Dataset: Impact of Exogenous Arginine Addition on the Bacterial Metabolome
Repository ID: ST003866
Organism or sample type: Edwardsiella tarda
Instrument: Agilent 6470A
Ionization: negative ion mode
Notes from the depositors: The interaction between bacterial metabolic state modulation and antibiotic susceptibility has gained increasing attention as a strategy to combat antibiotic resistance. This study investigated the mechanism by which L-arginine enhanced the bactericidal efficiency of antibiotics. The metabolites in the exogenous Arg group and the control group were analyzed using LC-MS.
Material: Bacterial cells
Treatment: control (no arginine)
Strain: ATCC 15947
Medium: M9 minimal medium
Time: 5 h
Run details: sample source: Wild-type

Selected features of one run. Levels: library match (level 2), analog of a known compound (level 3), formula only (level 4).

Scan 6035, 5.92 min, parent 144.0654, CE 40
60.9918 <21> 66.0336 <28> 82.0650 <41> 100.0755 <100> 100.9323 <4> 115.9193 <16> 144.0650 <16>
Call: Ion formula C6H10NO3-; adduct and structure open. Estimated probability 1.00.
Peak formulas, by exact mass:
- 60.9918 = CHO3- (C5H9N lost)
- 66.0336 = C4H4N- (C2H6O3 lost)
- 82.0650 = C5H8N- (CH2O3 lost)
- 100.0755 = C5H10NO- (CO2 lost)
- 144.0650 = C6H10NO3- (precursor)

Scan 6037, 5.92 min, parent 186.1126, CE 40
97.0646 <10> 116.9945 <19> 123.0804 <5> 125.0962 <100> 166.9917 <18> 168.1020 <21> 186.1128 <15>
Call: Ion formula C9H16NO3-; adduct and structure open. Estimated probability 0.92.
Peak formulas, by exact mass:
- 97.0646 = C6H9O- (C3H7NO2 lost)
- 123.0804 = C8H11O- (CH5NO2 lost)
- 125.0962 = C8H13O- (CH3NO2 lost)
- 168.1020 = C9H14NO2- (H2O lost)
- 186.1128 = C9H16NO3- (precursor)

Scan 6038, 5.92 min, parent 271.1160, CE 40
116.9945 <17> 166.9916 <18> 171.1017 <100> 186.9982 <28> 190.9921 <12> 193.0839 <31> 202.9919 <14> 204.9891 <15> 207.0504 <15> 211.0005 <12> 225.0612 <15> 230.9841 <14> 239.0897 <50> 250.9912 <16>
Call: Ion formula C11H20NaO6-; adduct and structure open. Another ion of the same compound would help confirm this. Estimated probability 0.95.
Peak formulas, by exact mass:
- 171.1017 = C9H15O3-
- 193.0839 = C9H14NaO3- (C2H6O3 lost)
- 239.0897 = C10H16NaO5- (CH4O lost)

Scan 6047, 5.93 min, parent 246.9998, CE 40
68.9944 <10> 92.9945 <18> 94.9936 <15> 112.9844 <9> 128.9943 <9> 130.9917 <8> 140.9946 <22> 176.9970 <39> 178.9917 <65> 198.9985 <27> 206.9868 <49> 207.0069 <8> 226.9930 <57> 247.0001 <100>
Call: Ion formula C8H2F7O-; adduct and structure open. Estimated probability 0.95.
Peak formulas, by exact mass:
- 68.9944 = CF3-
- 92.9945 = C3F3-
- 176.9970 = C7HF4O- (CHF3 lost)
- 226.9930 = C8HF6O- (HF lost)
- 247.0001 = C8H2F7O- (precursor)

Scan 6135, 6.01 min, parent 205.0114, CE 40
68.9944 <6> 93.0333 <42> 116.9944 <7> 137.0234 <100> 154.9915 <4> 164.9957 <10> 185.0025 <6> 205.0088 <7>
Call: C8H6NaO5-; most likely C7H6O3 as [M-H+HCOONa]-. No structure assigned. Another ion of the same compound would help confirm this. Estimated probability 0.92.
Peak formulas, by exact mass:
- 68.9944 = CH2NaO2-
- 93.0333 = C6H5O-
- 137.0234 = C7H5O3- (CHNaO2 lost)
- 205.0088 = C8H6NaO5- (precursor)

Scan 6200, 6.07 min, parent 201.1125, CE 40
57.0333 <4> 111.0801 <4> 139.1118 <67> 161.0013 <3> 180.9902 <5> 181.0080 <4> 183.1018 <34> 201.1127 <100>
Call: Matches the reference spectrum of Sebacic acid. Formula C10H18O4, ion [M-H]-, structure C(=O)(O)CCCCCCCCC(=O)O.
Peak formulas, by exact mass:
- 57.0333 = C3H5O-
- 111.0801 = C7H11O- (C3H6O3 lost)
- 139.1118 = C9H15O- (CH2O3 lost)
- 183.1018 = C10H15O3- (H2O lost)
- 201.1127 = C10H17O4- (precursor)

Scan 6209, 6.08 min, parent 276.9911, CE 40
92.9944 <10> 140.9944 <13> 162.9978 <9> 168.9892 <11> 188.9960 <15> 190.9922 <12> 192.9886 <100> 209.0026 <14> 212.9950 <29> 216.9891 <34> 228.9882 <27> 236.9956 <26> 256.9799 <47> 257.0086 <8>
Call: Unassigned.

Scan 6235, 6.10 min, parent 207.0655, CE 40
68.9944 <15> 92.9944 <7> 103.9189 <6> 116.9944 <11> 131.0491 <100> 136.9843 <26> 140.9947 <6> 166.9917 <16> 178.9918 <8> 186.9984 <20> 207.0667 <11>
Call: C11H11O4-; most likely C11H12O4 as [M-H]-. No structure assigned. Estimated probability 0.99.
Peak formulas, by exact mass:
- 131.0491 = C9H7O- (C2H4O3 lost)
- 207.0667 = C11H11O4- (precursor)

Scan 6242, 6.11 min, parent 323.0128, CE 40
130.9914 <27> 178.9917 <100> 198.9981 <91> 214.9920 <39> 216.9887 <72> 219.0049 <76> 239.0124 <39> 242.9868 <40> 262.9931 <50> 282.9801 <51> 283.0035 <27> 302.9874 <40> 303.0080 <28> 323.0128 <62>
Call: Level 4: C8H11F3O8P-.
Peak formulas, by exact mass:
- 130.9914 = CH5FO4P-
- 178.9917 = C2H6F2O5P-
- 198.9981 = C2H7F3O5P-
- 216.9887 = C7H6O6P-
- 262.9931 = C6H7F3O6P- (C2H4O2 lost)
- 282.9801 = C5H7F3O8P- (C3H4 lost)
- 303.0080 = C8H10F2O8P- (HF lost)
- 323.0128 = C8H11F3O8P- (precursor)

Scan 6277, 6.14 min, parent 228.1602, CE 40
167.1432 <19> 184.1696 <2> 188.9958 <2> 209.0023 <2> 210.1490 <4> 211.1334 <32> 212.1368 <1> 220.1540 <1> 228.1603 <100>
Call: C12H22NO3-; most likely C12H23NO3 as [M-H]-. No structure assigned. Likely class: Fatty Acyls. Estimated probability 0.98.
Peak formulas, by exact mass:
- 167.1432 = C11H19O- (CH3NO2 lost)
- 184.1696 = C11H22NO- (CO2 lost)
- 210.1490 = C12H20NO2- (H2O lost)
- 211.1334 = C12H19O3- (NH3 lost)
- 228.1603 = C12H22NO3- (precursor)
Candidates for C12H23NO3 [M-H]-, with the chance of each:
- 12-amino-12-oxododecanoic acid, NC(=O)CCCCCCCCCCC(=O)O (in silico) 0.12
- not listed 0.88

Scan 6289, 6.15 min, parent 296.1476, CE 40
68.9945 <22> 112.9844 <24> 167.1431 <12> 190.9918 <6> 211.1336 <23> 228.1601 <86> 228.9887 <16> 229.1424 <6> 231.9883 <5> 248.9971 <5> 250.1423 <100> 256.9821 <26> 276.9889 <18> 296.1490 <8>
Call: Ion formula C13H23NNaO5-; adduct and structure open. Likely class: Fatty Acyls. Another ion of the same compound would help confirm this. Estimated probability 0.93.
Peak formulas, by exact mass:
- 68.9945 = CH2NaO2-
- 112.9844 = C2H2NaO4-
- 167.1431 = C11H19O-
- 211.1336 = C12H19O3- (CH4NNaO2 lost)
- 228.1601 = C12H22NO3- (CHNaO2 lost)
- 229.1424 = C12H21O4- (CH2NNaO lost)
- 250.1423 = C12H21NNaO3- (CH2O2 lost)
- 296.1490 = C13H23NNaO5- (precursor)

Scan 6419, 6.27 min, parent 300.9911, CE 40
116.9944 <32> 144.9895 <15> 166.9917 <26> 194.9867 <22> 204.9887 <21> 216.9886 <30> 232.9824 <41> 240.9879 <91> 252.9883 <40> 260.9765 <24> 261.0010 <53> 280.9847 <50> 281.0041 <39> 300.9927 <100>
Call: No confident match or formula.

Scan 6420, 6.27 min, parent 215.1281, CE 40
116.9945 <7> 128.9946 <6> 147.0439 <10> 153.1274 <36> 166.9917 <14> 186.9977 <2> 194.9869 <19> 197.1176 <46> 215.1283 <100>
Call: C11H19O4-; most likely C11H20O4 as [M-H]-. No structure assigned. Likely class: Fatty Acyls. Estimated probability 0.99.
Peak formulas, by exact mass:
- 153.1274 = C10H17O- (CH2O3 lost)
- 197.1176 = C11H17O3- (H2O lost)
- 215.1283 = C11H19O4- (precursor)
Candidates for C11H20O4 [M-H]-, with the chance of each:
- Undecanedioic acid, O=C(O)CCCCCCCCCC(=O)O 0.29
- not listed 0.71

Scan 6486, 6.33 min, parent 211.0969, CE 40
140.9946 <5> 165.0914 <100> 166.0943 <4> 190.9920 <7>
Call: Ion formula C11H15O4-; adduct and structure open. Estimated probability 0.97.
Peak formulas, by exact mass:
- 165.0914 = C10H13O2- (CH2O2 lost)

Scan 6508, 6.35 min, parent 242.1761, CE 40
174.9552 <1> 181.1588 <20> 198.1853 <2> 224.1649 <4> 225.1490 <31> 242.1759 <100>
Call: Ion formula C13H24NO3-; adduct and structure open. Likely class: Fatty Acyls. Estimated probability 1.00.
Peak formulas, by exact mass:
- 181.1588 = C12H21O- (CH3NO2 lost)
- 198.1853 = C12H24NO- (CO2 lost)
- 224.1649 = C13H22NO2- (H2O lost)
- 225.1490 = C13H21O3- (NH3 lost)
- 242.1759 = C13H24NO3- (precursor)

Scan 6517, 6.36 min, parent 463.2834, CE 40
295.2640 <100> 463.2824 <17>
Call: C23H44O7P-; most likely C23H45O7P as [M-H]-. No structure assigned. Estimated probability 0.94.
Peak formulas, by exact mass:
- 295.2640 = C19H35O2-
- 463.2824 = C23H44O7P- (precursor)

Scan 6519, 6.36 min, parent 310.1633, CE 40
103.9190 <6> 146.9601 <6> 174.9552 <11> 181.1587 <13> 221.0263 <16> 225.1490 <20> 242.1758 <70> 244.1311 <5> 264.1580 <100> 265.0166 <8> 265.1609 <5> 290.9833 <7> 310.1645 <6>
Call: Ion formula C14H25NNaO5-; adduct and structure open. Likely class: Fatty Acyls. Another ion of the same compound would help confirm this. Estimated probability 0.98.
Peak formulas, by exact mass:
- 181.1587 = C12H21O-
- 225.1490 = C13H21O3- (CH4NNaO2 lost)
- 242.1758 = C13H24NO3- (CHNaO2 lost)
- 264.1580 = C13H23NNaO3- (CH2O2 lost)
- 310.1645 = C14H25NNaO5- (precursor)

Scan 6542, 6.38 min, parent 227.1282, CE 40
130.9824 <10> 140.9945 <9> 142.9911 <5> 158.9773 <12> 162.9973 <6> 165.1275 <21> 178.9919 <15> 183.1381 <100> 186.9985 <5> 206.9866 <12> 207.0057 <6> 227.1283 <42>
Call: C12H19O4-; most likely C12H20O4 as [M-H]-. No structure assigned. Estimated probability 0.98.
Peak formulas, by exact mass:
- 165.1275 = C11H17O- (CH2O3 lost)
- 183.1381 = C11H19O2- (CO2 lost)
- 227.1283 = C12H19O4- (precursor)

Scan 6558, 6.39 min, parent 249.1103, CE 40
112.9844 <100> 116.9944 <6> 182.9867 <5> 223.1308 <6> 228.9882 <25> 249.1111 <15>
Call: C12H18NaO4-; most likely C12H20O4 as [M+Na-2H]-. No structure assigned. Another ion of the same compound would help confirm this. Estimated probability 0.92.
Peak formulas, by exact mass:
- 112.9844 = C2H2NaO4-
- 249.1111 = C12H18NaO4- (precursor)

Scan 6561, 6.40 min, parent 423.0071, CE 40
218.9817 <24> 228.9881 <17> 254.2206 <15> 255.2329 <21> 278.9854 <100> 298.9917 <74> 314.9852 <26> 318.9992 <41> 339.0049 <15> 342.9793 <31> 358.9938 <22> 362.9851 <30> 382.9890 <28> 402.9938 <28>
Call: Unassigned.

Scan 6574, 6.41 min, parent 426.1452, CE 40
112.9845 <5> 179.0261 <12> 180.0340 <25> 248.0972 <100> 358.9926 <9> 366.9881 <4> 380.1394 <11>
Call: Ion formula C17H24N5O6S-; adduct and structure open. Likely class: Purine nucleosides. Estimated probability 0.96.
Peak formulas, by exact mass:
- 179.0261 = C6H5N5S-•
- 180.0340 = C6H6N5S-
- 380.1394 = C16H22N5O4S- (CH2O2 lost)

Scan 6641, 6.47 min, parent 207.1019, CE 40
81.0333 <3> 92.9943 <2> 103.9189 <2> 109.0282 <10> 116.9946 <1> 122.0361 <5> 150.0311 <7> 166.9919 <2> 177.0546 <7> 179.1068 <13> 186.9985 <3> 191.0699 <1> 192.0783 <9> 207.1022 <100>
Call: Tentative composition C12H15O3-. Estimated probability 0.79.
Peak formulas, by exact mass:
- 81.0333 = C5H5O-
- 109.0282 = C6H5O2- (C6H10O lost)
- 122.0361 = C7H6O2-•
- 150.0311 = C8H6O3-•
- 177.0546 = C10H9O3- (C2H6 lost)
- 179.1068 = C11H15O2- (CO lost)
- 191.0699 = C11H11O3- (CH4 lost)
- 192.0783 = C11H12O3-•
- 207.1022 = C12H15O3- (precursor)

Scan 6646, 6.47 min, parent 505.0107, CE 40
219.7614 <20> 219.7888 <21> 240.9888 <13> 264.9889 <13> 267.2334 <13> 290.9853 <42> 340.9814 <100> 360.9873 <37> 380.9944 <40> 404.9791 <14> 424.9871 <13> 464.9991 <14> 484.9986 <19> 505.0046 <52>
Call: No annotation.

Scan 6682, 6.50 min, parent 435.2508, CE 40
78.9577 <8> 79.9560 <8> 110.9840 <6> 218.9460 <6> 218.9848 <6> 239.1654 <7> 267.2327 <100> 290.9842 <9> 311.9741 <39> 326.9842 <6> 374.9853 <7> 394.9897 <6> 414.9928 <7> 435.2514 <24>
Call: C21H40O7P-; most likely C21H41O7P as [M-H]-. No structure assigned. Likely class: Glycerophospholipids. Estimated probability 0.92.
Peak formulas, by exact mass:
- 78.9577 = O3P-
- 110.9840 = CH4O4P-
- 239.1654 = C14H23O3-
- 267.2327 = C17H31O2-
- 435.2514 = C21H40O7P- (precursor)
Candidates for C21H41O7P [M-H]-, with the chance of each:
- CCCCCCCC=CCCCCCCCC(=O)OCC(O)COP(=O)(O)OC (in silico) 0.13
- not listed 0.87

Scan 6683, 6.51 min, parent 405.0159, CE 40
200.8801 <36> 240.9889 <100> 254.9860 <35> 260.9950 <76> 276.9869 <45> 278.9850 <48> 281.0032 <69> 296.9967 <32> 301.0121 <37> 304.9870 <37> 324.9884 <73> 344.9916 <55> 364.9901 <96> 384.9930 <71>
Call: Not annotated.

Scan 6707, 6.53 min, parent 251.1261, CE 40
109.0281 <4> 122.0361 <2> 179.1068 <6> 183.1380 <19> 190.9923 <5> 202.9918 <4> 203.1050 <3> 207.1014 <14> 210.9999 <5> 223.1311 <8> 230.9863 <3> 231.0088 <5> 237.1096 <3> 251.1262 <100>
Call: C12H20NaO4-; most likely C12H22O4 as [M+Na-2H]-. No structure assigned. Likely class: Fatty Acyls. Another ion of the same compound would help confirm this. Estimated probability 0.93.
Peak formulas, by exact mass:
- 109.0281 = C6H5O2-
- 122.0361 = C7H6O2-•
- 179.1068 = C11H15O2- (CH5NaO2 lost)
- 183.1380 = C11H19O2- (CHNaO2 lost)
- 203.1050 = C11H16NaO2- (CH4O2 lost)
- 223.1311 = C11H20NaO3- (CO lost)
- 237.1096 = C11H18NaO4- (CH2 lost)
- 251.1262 = C12H20NaO4- (precursor)

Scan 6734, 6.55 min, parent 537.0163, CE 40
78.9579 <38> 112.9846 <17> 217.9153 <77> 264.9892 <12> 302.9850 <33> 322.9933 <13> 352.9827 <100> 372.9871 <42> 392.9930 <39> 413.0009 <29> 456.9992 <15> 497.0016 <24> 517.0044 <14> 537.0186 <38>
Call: Not annotated.

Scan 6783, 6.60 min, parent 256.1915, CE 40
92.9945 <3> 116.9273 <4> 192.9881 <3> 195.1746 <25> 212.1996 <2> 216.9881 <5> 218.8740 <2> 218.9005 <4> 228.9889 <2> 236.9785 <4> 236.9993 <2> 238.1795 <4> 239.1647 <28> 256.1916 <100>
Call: C14H26NO3-; most likely C14H27NO3 as [M-H]-. No structure assigned. Estimated probability 0.96.
Peak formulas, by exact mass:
- 195.1746 = C13H23O- (CH3NO2 lost)
- 212.1996 = C13H26NO- (CO2 lost)
- 238.1795 = C14H24NO2- (H2O lost)
- 239.1647 = C14H23O3- (NH3 lost)
- 256.1916 = C14H26NO3- (precursor)
Candidates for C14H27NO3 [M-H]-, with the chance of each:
- 14-amino-14-oxotetradecanoic acid, NC(=O)CCCCCCCCCCCCC(=O)O (in silico) 0.20
- not listed 0.80

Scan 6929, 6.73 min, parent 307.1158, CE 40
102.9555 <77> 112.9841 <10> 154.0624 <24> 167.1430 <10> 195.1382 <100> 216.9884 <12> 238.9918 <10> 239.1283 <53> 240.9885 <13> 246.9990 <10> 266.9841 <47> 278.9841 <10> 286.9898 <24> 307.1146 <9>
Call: C14H20NaO6-; most likely C13H20O4 as [M-H+HCOONa]-. No structure assigned. Another ion of the same compound would help confirm this. Estimated probability 0.91.
Peak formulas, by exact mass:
- 112.9841 = C2H2NaO4-
- 154.0624 = C8H10O3-•
- 167.1430 = C11H19O-
- 195.1382 = C12H19O2-
- 239.1283 = C13H19O4- (CHNaO2 lost)
- 307.1146 = C14H20NaO6- (precursor)

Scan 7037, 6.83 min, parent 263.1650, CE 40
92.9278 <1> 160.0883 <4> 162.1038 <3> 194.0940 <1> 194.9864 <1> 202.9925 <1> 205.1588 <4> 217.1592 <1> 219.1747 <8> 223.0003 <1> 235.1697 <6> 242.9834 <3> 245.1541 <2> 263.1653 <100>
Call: Ion formula C16H23O3-; adduct and structure open. Estimated probability 1.00.
Peak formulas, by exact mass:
- 160.0883 = C11H12O-•
- 162.1038 = C11H14O-•
- 194.0940 = C11H14O3-•
- 205.1588 = C14H21O- (C2H2O2 lost)
- 217.1592 = C15H21O- (CH2O2 lost)
- 219.1747 = C15H23O- (CO2 lost)
- 235.1697 = C15H23O2- (CO lost)
- 245.1541 = C16H21O2- (H2O lost)
- 263.1653 = C16H23O3- (precursor)

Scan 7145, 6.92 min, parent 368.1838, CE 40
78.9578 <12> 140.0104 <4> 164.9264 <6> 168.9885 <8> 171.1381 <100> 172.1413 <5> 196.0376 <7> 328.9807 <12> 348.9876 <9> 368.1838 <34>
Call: Lipid: LPE 10:0 (C15H32NO7P, [M-H]-).
Peak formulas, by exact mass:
- 78.9578 = O3P-
- 140.0104 = C2H7NO4P-
- 171.1381 = C10H19O2-
- 196.0376 = C5H11NO5P-
- 368.1838 = C15H31NO7P- (precursor)

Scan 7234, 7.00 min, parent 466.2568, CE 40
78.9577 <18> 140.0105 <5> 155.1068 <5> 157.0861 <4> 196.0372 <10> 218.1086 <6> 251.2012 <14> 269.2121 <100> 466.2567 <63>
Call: Ion formula C21H41NO8P-; adduct and structure open. Likely class: Glycerophospholipids. Estimated probability 0.99.
Peak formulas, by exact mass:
- 78.9577 = O3P-
- 140.0105 = C2H7NO4P-
- 155.1068 = C9H15O2-
- 157.0861 = C8H13O3-
- 196.0372 = C5H11NO5P-
- 251.2012 = C16H27O2-
- 269.2121 = C16H29O3-
- 466.2567 = C21H41NO8P- (precursor)

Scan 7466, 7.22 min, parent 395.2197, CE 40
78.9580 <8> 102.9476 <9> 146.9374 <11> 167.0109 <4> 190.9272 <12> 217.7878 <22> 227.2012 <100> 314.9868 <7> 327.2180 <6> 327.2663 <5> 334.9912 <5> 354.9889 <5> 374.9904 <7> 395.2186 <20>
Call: C18H36O7P-; most likely C18H37O7P as [M-H]-. No structure assigned. Likely class: Glycerophospholipids. Estimated probability 0.92.
Peak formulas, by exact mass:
- 78.9580 = O3P-
- 167.0109 = C4H8O5P-
- 227.2012 = C14H27O2-
- 395.2186 = C18H36O7P- (precursor)
Candidates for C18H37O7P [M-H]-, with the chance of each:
- (2-methoxy-3-phosphonooxypropyl) tetradecanoate, CCCCCCCCCCCCCC(=O)OCC(COP(=O)(O)O)OC 0.11
- CCCCCCCCCCCCCC(=O)OCC(O)COP(=O)(O)OC (in silico) 0.09
- CCCCCCCCCCCCCC(=O)OC(CO)COP(=O)(O)OC (in silico) 0.03
- not listed 0.77
